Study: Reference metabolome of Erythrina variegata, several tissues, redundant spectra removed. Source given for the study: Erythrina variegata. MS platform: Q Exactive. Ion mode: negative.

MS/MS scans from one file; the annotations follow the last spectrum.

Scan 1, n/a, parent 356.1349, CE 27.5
59.014[100][C2H3O2-] 71.014[4][C3H3O2-] 89.024[6][C3H5O3-] 106.066[4][C7H8N-] 113.024[2] 150.056[2]
Scan 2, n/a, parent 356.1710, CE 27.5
59.014[6][C2H3O2-] 102.056[56][C4H8NO2-] 128.035[95][C5H6NO3-] 146.046[12][C5H8NO4-] 165.128[14][C11H17O- (C6H9NO6 lost)] 183.139[38][C11H19O2- (C6H7NO5 lost)] 227.129[32][C12H19O4- (C5H7NO3 lost)] 250.181[4][C15H24NO2- (C2H2O5 lost)] 338.161[10][C17H24NO6- (H2O lost)] 356.171[100][C17H26NO7- precursor]
Scan 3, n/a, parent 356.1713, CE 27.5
61.988[100] 125.024[7][C6H5O3-] 126.027[3] 230.089[3]
Scan 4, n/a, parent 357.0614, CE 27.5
59.014[3] 121.029[100][C7H5O2-] 122.033[3] 181.066[7][C13H9O- (C5H4O7 lost)] 225.056[6][C14H9O3- (C4H4O5 lost)] 313.071[8][C17H13O6- (CO2 lost)] 357.061[40][C18H13O8- precursor]
Scan 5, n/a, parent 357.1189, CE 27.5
59.014[41][C2H3O2-] 71.014[21][C3H3O2-] 89.024[19][C3H5O3-] 101.025[13][C4H5O3-] 113.024[8][C5H5O3-] 119.035[9][C4H7O4-] 162.032[61] 177.056[100][C10H9O3- (C6H12O6 lost)] 178.059[6] 195.067[18][C10H11O4- (C6H10O5 lost)]
Scan 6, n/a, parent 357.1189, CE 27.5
59.014[40][C2H3O2-] 71.014[23][C3H3O2-] 108.046[21] 123.045[67][C7H7O2-] 135.045[29][C8H7O2-] 150.056[17] 153.056[100][C8H9O3-] 297.098[37][C14H17O7- (C2H4O2 lost)] 315.108[28][C14H19O8- (C2H2O lost)] 357.118[17][C16H21O9- precursor]
Scan 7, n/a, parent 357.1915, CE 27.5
59.014[100][C2H3O2-] 71.014[6][C3H3O2-] 73.029[5][C3H5O2-] 83.014[3] 89.024[3] 101.024[5][C4H5O3-] 113.025[3] 121.030[18][C7H5O2-]
Scan 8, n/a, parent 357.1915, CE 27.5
59.014[100][C2H3O2-] 83.014[3] 121.030[15][C7H5O2-] 161.048[4] 176.071[3] 223.134[8][C13H19O3- (C5H10O4 lost)] 297.039[3]

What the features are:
1 (356.1349): Ion C16H22NO8-, likely [M-H]- of C16H23NO8; structure open. Confidence 0.71.
2 (356.1710): Composition C17H26NO7-; not identified further. Class: Carboxylic acids and derivatives. Confidence 1.00.
3 (356.1713): Composition C17H26NO7-; not identified further. Confidence 0.98.
4 (357.0614): Ion C18H13O8-, likely [M-H]- of C18H14O8; structure open. Confidence 0.98.
Possible structures for C18H14O8 [M-H]- (probability): 4-[2-(4-carboxybenzoyl)oxyethoxycarbonyl]benzoic acid, O=C(O)c1ccc(C(=O)OCCOC(=O)c2ccc(C(=O)O)cc2)cc1, p=0.30; 3-[2-(3-carboxybenzoyl)oxyethoxycarbonyl]benzoic acid, O=C(O)c1cccc(C(=O)OCCOC(=O)c2cccc(C(=O)O)c2)c1, p=0.05; something else, p=0.65
5 (357.1189): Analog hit: Hydroxytyrosol 1-O-glucoside | OCC1OC(OCCc2ccc(O)c(O)c2)C(O)C(O)C1O | [M-H]- | delta +42.0106 | +C2H2O. Ion C16H21O9-, neutral C16H22O9. The link is tentative.
6 (357.1189): Composition C16H21O9-; not identified further. Confidence 1.00.
7 (357.1915): Ion C18H29O7-, likely [M-H]- of C18H30O7; structure open.
8 (357.1915): Composition C18H29O7-; not identified further.
